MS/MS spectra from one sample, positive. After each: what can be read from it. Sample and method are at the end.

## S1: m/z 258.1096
86.0974	24	C5H12N+ (loss of C3H9O6P)
88.0405	1
98.9845	16	H4O4P+ (loss of C8H17NO2)
104.1074	63	C5H14NO+ choline
105.1104	3
124.9999	100	C2H6O4P+ (loss of C6H15NO2)
126.0035	2
134.0441	2
143.0104	2
166.0623	11	C5H13NO3P+ (piece *P(=O)([O-])OCC[N+](C)(C)C)
184.0729	56	C5H15NO4P+ phosphocholine head group
185.0759	3
258.1097	5	C8H21NO6P+ (precursor)
Annotation?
Level 2: Glycero-3-phosphocholine | C8H20NO6P | [M+H]+ | C[N+](C)(C)CCOP(=O)([O-])OCC(O)CO. Compound class: Lipids and lipid-like molecules / Glycerophospholipids. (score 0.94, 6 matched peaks). Eluted at 36 s.

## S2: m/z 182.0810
77.0393	4	C6H5+ phenyl
91.0549	100	C7H7+ benzyl/tropylium
92.0582	6
94.0413	1
95.0498	41	C6H7O+ (piece *c1ccc(O)cc1)
96.0522	1
97.9686	1
98.9850	2
103.0540	3	C8H7+ (loss of CH5NO3)
105.0450	2
107.0492	17	C7H7O+ hydroxybenzyl
108.0541	1
108.0807	1
109.0642	4	C7H9O+ (piece *Cc1ccc(O)cc1)
113.9623	2
117.0580	3
118.0644	8	C8H8N+ (loss of CH2O2 + H2O)
119.0495	56	C8H7O+ (loss of CH5NO2)
120.0534	5
123.0441	47	C7H7O2+ (loss of C2H5NO)
124.0479	3
124.9996	1
136.0755	54	C8H10NO+ tyrosine immonium
137.0789	4
147.0432	6	C9H7O2+ (loss of H2O + NH3)
156.9747	2
165.0553	1	C9H9O3+ (loss of NH3)
174.9859	1
Annotation?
Putatively Tyrosine (C9H11NO3, [M+H]+): NC(Cc1ccc(O)cc1)C(=O)O. Compound class: Organic acids and derivatives / Carboxylic acids and derivatives. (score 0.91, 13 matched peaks). Eluted at 40 s.

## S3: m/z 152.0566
80.0259	2
81.0714	2
82.0405	2
84.0824	3
91.0529	1
93.0090	3
93.0575	2
107.0357	7
108.0791	1
109.0503	2	C4H5N4+ (loss of HNCO)
110.0353	34	C4H4N3O+ (loss of CH2N2)
111.0392	2
128.0455	5
134.0470	3	C5H4N5+ (loss of H2O)
135.0299	100	C5H3N4O+ (loss of NH3)
136.0316	5
152.0562	27	C5H6N5O+ (precursor)
Identity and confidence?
Neutral formula C5H5N5O ([M+H]+); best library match guanine, SMILES Nc1nc(=O)c2[nH]cnc2[nH]1. Alternative with the same formula: Isoguanine (Nc1nc(=O)[nH]c2nc[nH]c12). (Organoheterocyclic compounds / Imidazopyrimidines). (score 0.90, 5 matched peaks). Eluted at 66 s.

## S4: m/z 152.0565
80.0241	5	C3H2N3+ (loss of C2H4N2O)
82.9462	3
93.0103	3
107.0356	10	C4H3N4+ (loss of CH3NO)
110.0350	28	C4H4N3O+ (loss of CH2N2)
111.0367	3
128.0457	2
134.0450	4
135.0301	100	C5H3N4O+ (loss of NH3)
136.0161	4
136.0303	7
152.0566	27	C5H6N5O+ (precursor)
Identity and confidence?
Composition C5H6N5O+; not identified further. Class: Imidazopyrimidines. Eluted at 63 s.

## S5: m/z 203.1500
84.0453	30	C4H6NO+ (loss of C4H13N3O)
84.0818	100	C5H10N+ (loss of C3H9N3O2)
85.0149	5
85.0295	9
85.0851	11
88.0886	18
98.0627	5
113.0081	10
115.0874	6	C5H11N2O+ (loss of C3H8N2O)
116.0715	25	C5H10NO2+ (loss of C3H9N3)
121.0331	6
129.1010	20
130.0857	24	C6H12NO2+ (loss of C2H7N3)
131.0190	17
138.0543	6
138.9655	6
147.0500	5
147.1125	6	C6H15N2O2+ (loss of C2H4N2)
156.9749	19
158.1287	77	C7H16N3O+ (loss of CH3NO)
159.1339	6
174.9842	11
179.9908	8
203.1500	10	C8H19N4O2+ (precursor)
What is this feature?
C8H19N4O2+; most likely C8H18N4O2 as [M+H]+. No structure assigned. Class: Carboxylic acids and derivatives. Eluted at 43 s.

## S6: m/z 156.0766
81.0465	10
82.0526	18
83.0612	39	C4H7N2+ (piece *Cc1cnc[nH]1)
84.0628	3
93.0453	47	C5H5N2+ (loss of CH5NO2)
94.0492	5
95.0617	4
110.0714	100	C5H8N3+ histidine immonium
111.0571	3
111.0728	8
156.0760	2	C6H10N3O2+ (precursor)
What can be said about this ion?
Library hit: histidine; C6H9N3O2; [M+H]+; NC(Cc1cnc[nH]1)C(=O)O. Class: Carboxylic acids and derivatives. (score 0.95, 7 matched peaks). Eluted at 33 s.

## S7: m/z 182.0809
77.0397	4
84.0823	1
91.0549	100	C7H7+ benzyl/tropylium
92.0583	7
93.0707	1	C7H9+ (loss of C2H3NO3)
94.0417	1
94.0653	1
95.0499	38	C6H7O+ (piece *c1ccc(O)cc1)
96.0532	2
97.9711	1
98.9848	1
103.0553	4
107.0493	16	C7H7O+ hydroxybenzyl
108.0522	2
109.0653	4	C7H9O+ (piece *Cc1ccc(O)cc1)
113.9646	2
117.0580	2
118.0658	5
119.0493	49	C8H7O+ (loss of CH5NO2)
120.0542	4
123.0444	32	C7H7O2+ (loss of C2H5NO)
124.0465	3
124.9990	1
136.0753	42	C8H10NO+ tyrosine immonium
137.0798	2
138.9642	2
147.0437	5	C9H7O2+ (loss of H2O + NH3)
165.0537	2
What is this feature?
Putatively Tyrosine (C9H11NO3, [M+H]+): NC(Cc1ccc(O)cc1)C(=O)O. Belongs to Organic acids and derivatives / Carboxylic acids and derivatives. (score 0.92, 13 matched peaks). Eluted at 42 s.

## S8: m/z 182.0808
77.0394	4	C6H5+ phenyl
91.0550	100	C7H7+ benzyl/tropylium
92.0580	7
95.0499	42	C6H7O+ (piece *c1ccc(O)cc1)
96.0534	2
103.0549	3	C8H7+ (loss of CH5NO3)
105.0447	2
107.0497	16	C7H7O+ hydroxybenzyl
109.0650	5	C7H9O+ (piece *Cc1ccc(O)cc1)
117.0577	2
118.0653	7	C8H8N+ (loss of CH2O2 + H2O)
119.0493	60	C8H7O+ (loss of CH5NO2)
120.0532	5
121.0647	1	C8H9O+ (loss of CH3NO2)
123.0442	45	C7H7O2+ (loss of C2H5NO)
124.0474	3
136.0757	59	C8H10NO+ tyrosine immonium
137.0789	5
147.0436	7	C9H7O2+ (loss of H2O + NH3)
165.0547	2	C9H9O3+ (loss of NH3)
What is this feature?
C9H11NO3, seen as [M+H]+. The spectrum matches Tyrosine, NC(Cc1ccc(O)cc1)C(=O)O (MSI level 2). Belongs to Organic acids and derivatives / Carboxylic acids and derivatives. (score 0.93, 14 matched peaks). Eluted at 53 s.

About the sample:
Sample origin: Kyphosus vaigiensis
MS platform: maXis
Preparation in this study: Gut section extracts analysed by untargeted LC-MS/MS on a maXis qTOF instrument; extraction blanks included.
Sample: material: pyloric caeca; treatment: Gracilaria diet; setting: farmed
Dataset: Kyphosid gut samples from Kona monodiet trials Feb 2020
